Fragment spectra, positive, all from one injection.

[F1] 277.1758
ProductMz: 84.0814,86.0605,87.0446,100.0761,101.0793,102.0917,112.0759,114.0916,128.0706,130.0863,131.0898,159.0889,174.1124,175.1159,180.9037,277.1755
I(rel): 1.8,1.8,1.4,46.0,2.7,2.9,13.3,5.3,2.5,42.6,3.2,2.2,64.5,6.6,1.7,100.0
C12H25N2O5+; most likely C12H24N2O5 as [M+H]+. No structure assigned. Likely class: Oxazinanes. RT 19 s.
Peak assignments: 100.0761 C5H10NO+; 102.0917 C5H12NO+; 112.0759 C6H10NO+; 114.0916 C6H12NO+; 130.0863 C6H12NO2+; 174.1124 C8H16NO3+; 277.1755 C12H25N2O5+ precursor
Structure candidates for C12H24N2O5 [M+H]+, most likely first: [O-][N+]1(CCOCC[N+]2([O-])CCOCC2)CCOCC1 (in silico), p=15%; 4-[2-(2-morpholin-4-yloxyethoxy)ethoxy]morpholine, C(CON1CCOCC1)OCCON1CCOCC1, p=4%; something else, p=81%

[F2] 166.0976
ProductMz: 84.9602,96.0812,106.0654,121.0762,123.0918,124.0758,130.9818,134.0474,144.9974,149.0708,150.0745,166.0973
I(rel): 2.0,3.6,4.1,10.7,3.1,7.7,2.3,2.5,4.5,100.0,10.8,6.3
C8H12N3O+; most likely C8H11N3O as [M+H]+. No structure assigned. RT 25 s.
Peak assignments: 106.0654 C7H8N+ loss of CH4N2O; 121.0762 C7H9N2+ loss of CH3NO; 124.0758 C7H10NO+ loss of CH2N2; 149.0708 C8H9N2O+ loss of NH3; 166.0973 C8H12N3O+ precursor
Structure candidates for C8H11N3O [M+H]+, most likely first: (3-amino-4-methylphenyl)urea, Cc1ccc(NC(N)=O)cc1N, p=25%; (5-amino-2-methylphenyl)urea, Cc1ccc(N)cc1NC(N)=O, p=11%; (3-amino-2-methylphenyl)urea, Cc1c(N)cccc1NC(N)=O, p=3%; something else, p=61%

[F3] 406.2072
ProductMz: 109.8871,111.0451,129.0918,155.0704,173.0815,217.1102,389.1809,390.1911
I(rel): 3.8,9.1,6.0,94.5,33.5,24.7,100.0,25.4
Composition C18H32NO9+; not identified further. RT 15 s.
Peak assignments: 111.0451 C6H7O2+; 129.0918 C7H13O2+; 389.1809 C18H29O9+ loss of NH3

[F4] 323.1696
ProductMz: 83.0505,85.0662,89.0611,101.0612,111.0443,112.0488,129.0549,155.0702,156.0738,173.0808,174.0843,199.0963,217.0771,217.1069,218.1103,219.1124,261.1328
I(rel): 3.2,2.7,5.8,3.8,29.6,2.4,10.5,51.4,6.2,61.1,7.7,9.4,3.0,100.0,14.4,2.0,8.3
Composition C14H27O8+; not identified further. Likely class: Fatty Acyls. RT 3 s.
Peak assignments: 89.0611 C4H9O2+; 111.0443 C6H7O2+; 129.0549 C6H9O3+; 261.1328 C12H21O6+ loss of C2H6O2

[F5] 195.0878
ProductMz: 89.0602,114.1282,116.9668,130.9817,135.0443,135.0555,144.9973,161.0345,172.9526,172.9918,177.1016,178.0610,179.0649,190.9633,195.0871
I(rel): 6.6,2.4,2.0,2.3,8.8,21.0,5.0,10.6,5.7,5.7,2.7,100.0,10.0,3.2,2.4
Composition C8H11N4O2+; not identified further. RT 40 s.
Peak assignments: 135.0555 C7H7N2O+ loss of CH4N2O; 178.0610 C8H8N3O2+ loss of NH3; 195.0871 C8H11N4O2+ precursor
Structure candidates for C8H10N4O2 [M+H]+, most likely first: [3-(carbamoylamino)phenyl]urea, NC(=O)Nc1cccc(NC(N)=O)c1, p=38%; 3-(2-carbamoylhydrazinyl)benzamide, NC(=O)NNc1cccc(C(N)=O)c1, p=4%; something else, p=58%

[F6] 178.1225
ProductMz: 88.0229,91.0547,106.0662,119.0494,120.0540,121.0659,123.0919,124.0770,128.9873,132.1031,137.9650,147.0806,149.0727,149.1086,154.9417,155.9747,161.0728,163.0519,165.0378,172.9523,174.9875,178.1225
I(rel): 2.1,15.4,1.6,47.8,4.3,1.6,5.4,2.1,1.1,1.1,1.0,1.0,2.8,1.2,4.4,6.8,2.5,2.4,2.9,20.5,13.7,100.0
Composition C11H16NO+; not identified further. RT 55 s.
Peak assignments: 91.0547 C7H7+ loss of C4H9NO; 119.0494 C8H7O+ loss of C3H9N; 124.0770 C7H10NO+ loss of C4H6; 178.1225 C11H16NO+ precursor

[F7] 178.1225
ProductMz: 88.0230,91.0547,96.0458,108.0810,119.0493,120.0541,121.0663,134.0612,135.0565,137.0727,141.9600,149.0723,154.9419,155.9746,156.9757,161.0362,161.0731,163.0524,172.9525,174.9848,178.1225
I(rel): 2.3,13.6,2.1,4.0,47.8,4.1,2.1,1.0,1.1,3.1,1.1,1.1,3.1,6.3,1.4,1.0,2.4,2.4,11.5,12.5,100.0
Composition C11H16NO+; not identified further. RT 80 s.
Peak assignments: 91.0547 C7H7+ loss of C4H9NO; 96.0458 C5H6NO+ loss of C6H10; 108.0810 C7H10N+ loss of C4H6O; 119.0493 C8H7O+ loss of C3H9N; 121.0663 C8H9O+ loss of C3H7N; 178.1225 C11H16NO+ precursor

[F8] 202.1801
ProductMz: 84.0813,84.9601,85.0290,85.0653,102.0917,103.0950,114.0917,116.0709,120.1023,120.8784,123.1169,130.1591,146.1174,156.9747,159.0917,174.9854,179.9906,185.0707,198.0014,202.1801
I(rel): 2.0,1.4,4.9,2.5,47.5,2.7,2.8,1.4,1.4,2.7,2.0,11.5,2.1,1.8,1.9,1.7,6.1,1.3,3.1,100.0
Formula C11H23NO2, ion [M+H]+. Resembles 4-Hydroxy-1-(2-hydroxyethyl)-2,2,6,6-tetramethylpiperidine (CC1(C)CC(O)CC(C)(C)N1CCO) but not peak for peak; possibly an isomer. RT 20 s.
Peak assignments: 84.0813 C5H10N+; 85.0653 C5H9O+; 102.0917 C5H12NO+; 123.1169 C9H15+ loss of C2H9NO2; 146.1174 C7H16NO2+ loss of C4H8; 202.1801 C11H24NO2+ precursor

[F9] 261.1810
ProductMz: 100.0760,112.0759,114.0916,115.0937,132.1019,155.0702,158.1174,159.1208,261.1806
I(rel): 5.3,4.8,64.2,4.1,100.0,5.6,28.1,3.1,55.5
Ion formula probably C12H25N2O4+. RT 23 s.
Peak assignments: 100.0760 C5H10NO+; 112.0759 C6H10NO+; 114.0916 C6H12NO+; 132.1019 C6H14NO2+; 158.1174 C8H16NO2+; 261.1806 C12H25N2O4+ precursor

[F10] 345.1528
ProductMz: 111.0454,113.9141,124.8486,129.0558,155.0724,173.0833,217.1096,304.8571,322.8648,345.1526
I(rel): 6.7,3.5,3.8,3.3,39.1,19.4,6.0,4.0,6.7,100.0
Composition C16H25O8+; not identified further. RT 11 s.
Peak assignments: 111.0454 C6H7O2+; 129.0558 C6H9O3+; 345.1526 C16H25O8+ precursor

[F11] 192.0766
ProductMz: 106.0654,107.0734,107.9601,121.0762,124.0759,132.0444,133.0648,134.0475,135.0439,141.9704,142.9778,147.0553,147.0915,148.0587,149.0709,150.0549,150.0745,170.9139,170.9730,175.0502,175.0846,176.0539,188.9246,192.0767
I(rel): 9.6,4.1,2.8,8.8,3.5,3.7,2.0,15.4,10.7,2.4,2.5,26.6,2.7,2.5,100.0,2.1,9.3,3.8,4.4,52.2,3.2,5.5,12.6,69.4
Composition C9H10N3O2+; not identified further. RT 50 s.
Peak assignments: 106.0654 C7H8N+ loss of C2H2N2O2; 121.0762 C7H9N2+ loss of C2HNO2; 135.0439 C8H7O2+ loss of CH3N3; 147.0553 C8H7N2O+ loss of CH3NO; 149.0709 C8H9N2O+ loss of HNCO; 175.0502 C9H7N2O2+ loss of NH3; 192.0767 C9H10N3O2+ precursor

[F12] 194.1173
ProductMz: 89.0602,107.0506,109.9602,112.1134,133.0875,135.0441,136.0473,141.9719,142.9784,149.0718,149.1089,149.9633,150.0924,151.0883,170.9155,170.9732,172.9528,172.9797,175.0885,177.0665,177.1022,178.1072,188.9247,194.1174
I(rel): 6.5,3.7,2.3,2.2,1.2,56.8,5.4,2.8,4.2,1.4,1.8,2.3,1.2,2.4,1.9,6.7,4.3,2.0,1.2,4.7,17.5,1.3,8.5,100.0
Composition C11H16NO2+; not identified further. RT 81 s.
Peak assignments: 107.0506 C7H7O+ loss of C4H9NO; 135.0441 C8H7O2+ loss of C3H9N; 194.1174 C11H16NO2+ precursor

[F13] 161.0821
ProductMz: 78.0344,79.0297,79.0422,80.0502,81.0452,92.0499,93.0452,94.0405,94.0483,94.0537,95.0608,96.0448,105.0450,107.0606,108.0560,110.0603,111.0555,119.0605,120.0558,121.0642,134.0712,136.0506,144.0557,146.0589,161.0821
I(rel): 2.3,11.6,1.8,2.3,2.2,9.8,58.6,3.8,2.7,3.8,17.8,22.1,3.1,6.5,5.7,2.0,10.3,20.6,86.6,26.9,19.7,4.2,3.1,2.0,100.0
Composition C8H9N4+; not identified further. RT 9 s.
Peak assignments: 79.0297 C4H3N2+ loss of C4H6N2; 92.0499 C6H6N+ loss of C2H3N3; 93.0452 C5H5N2+ loss of C3H4N2; 94.0405 C4H4N3+ loss of C4H5N; 95.0608 C5H7N2+ loss of C3H2N2; 107.0606 C6H7N2+ loss of C2H2N2; 108.0560 C5H6N3+ loss of C3H3N; 119.0605 C7H7N2+ loss of CH2N2; 120.0558 C6H6N3+ loss of C2H3N; 134.0712 C7H8N3+ loss of HCN; 161.0821 C8H9N4+ precursor

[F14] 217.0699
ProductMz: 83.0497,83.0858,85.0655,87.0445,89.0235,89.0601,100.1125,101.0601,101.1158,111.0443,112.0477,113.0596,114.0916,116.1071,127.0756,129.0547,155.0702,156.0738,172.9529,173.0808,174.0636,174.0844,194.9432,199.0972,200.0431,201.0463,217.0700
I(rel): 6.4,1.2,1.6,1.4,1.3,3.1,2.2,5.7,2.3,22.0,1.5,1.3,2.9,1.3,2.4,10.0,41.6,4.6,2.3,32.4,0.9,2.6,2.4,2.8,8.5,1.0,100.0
Composition C8H10N4NaO2+; not identified further. Another ion of the same compound would help confirm this. RT 34 s.
Peak assignments: 83.0497 C5H7O+; 101.0601 C5H9O2+; 111.0443 C6H7O2+; 200.0431 C8H7N3NaO2+ loss of NH3; 217.0700 C8H10N4NaO2+ precursor

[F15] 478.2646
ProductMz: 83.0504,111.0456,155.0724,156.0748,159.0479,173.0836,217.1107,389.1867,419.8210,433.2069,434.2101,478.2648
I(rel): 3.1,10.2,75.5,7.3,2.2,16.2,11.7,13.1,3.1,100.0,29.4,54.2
Not annotated. RT 12 s.

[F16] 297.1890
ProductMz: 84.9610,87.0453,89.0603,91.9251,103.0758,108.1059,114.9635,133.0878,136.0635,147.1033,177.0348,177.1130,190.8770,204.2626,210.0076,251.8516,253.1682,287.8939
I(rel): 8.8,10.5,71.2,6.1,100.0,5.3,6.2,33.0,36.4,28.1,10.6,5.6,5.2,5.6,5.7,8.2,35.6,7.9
C13H29O7+; most likely C13H28O7 as [M+H]+. No structure assigned. Likely class: Organooxygen compounds. RT 16 s.
Peak assignments: 87.0453 C4H7O2+; 89.0603 C4H9O2+; 103.0758 C5H11O2+; 147.1033 C7H15O3+; 177.1130 C8H17O4+; 253.1682 C11H25O6+ loss of C2H4O
Structure candidates for C13H28O7 [M+H]+, most likely first: hexaethylene glycol monomethyl ether, COCCOCCOCCOCCOCCOCCO, p=47%; something else, p=53%

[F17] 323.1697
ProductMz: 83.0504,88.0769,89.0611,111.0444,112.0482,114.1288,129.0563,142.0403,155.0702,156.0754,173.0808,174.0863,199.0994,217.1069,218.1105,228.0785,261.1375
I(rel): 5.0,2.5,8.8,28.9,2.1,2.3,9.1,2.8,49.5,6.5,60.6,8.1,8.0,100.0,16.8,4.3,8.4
Composition C14H27O8+; not identified further. Likely class: Fatty Acyls. RT 39 s.
Peak assignments: 83.0504 C5H7O+; 89.0611 C4H9O2+; 111.0444 C6H7O2+; 129.0563 C6H9O3+

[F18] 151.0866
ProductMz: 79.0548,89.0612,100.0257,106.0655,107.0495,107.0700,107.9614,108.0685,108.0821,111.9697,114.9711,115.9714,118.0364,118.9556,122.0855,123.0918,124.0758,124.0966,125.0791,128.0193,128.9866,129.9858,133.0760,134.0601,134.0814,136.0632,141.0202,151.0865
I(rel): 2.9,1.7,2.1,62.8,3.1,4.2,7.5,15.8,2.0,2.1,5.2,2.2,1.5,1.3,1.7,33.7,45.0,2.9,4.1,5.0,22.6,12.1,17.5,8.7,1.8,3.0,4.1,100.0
C8H11N2O+; most likely C8H10N2O as [M+H]+. No structure assigned. RT 33 s.
Peak assignments: 79.0548 C6H7+ loss of C2H4N2O; 106.0655 C7H8N+ loss of CH3NO; 107.0495 C7H7O+ loss of CH4N2; 123.0918 C7H11N2+ loss of CO; 124.0758 C7H10NO+ loss of HCN; 134.0601 C8H8NO+ loss of NH3; 151.0865 C8H11N2O+ precursor

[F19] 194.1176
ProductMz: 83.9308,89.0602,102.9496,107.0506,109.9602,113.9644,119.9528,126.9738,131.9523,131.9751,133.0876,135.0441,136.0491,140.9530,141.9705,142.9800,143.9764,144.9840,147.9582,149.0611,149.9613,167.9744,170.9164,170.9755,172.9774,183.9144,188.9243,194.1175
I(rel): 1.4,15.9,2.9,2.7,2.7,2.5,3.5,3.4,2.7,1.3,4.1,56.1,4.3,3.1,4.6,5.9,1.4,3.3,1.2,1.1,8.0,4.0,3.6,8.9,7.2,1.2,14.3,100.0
Composition C11H16NO2+; not identified further. RT 11 s.
Peak assignments: 107.0506 C7H7O+ loss of C4H9NO; 135.0441 C8H7O2+ loss of C3H9N; 194.1175 C11H16NO2+ precursor

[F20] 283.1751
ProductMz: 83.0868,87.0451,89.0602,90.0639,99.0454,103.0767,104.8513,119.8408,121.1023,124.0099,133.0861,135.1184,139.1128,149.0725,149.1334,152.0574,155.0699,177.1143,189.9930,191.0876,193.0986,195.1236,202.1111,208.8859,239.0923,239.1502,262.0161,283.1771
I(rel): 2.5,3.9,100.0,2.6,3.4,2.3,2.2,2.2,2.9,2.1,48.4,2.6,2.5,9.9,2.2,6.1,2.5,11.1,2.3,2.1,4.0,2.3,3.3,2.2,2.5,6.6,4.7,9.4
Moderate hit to Hexaethylene glycol, OCCOCCOCCOCCOCCOCCO; C12H26O7 as [M+H]+. The formula is firmer than the structure. Class: Organooxygen compounds. RT 86 s.
Peak assignments: 87.0451 C4H7O2+; 89.0602 C4H9O2+; 177.1143 C8H17O4+; 195.1236 C8H19O5+ loss of C4H8O2; 239.1502 C10H23O6+ loss of C2H4O; 283.1771 C12H27O7+ precursor

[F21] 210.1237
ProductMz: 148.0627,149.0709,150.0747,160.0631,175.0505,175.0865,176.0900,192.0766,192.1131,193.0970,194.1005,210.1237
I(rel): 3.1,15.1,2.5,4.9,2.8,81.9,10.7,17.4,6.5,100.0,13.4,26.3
Composition C10H16N3O2+; not identified further. RT 33 s.
Peak assignments: 149.0709 C8H9N2O+ loss of C2H7NO; 175.0865 C10H11N2O+ loss of H2O + NH3; 192.1131 C10H14N3O+ loss of H2O; 193.0970 C10H13N2O2+ loss of NH3; 210.1237 C10H16N3O2+ precursor

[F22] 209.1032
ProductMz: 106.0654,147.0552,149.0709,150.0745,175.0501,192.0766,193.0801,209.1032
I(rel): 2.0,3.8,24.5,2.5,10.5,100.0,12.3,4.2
Composition C9H13N4O2+; not identified further. RT 49 s.
Peak assignments: 149.0709 C8H9N2O+ loss of CH4N2O; 192.0766 C9H10N3O2+ loss of NH3; 209.1032 C9H13N4O2+ precursor

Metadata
Species: Homo sapiens
Mass spectrometer: Q Exactive
Preparation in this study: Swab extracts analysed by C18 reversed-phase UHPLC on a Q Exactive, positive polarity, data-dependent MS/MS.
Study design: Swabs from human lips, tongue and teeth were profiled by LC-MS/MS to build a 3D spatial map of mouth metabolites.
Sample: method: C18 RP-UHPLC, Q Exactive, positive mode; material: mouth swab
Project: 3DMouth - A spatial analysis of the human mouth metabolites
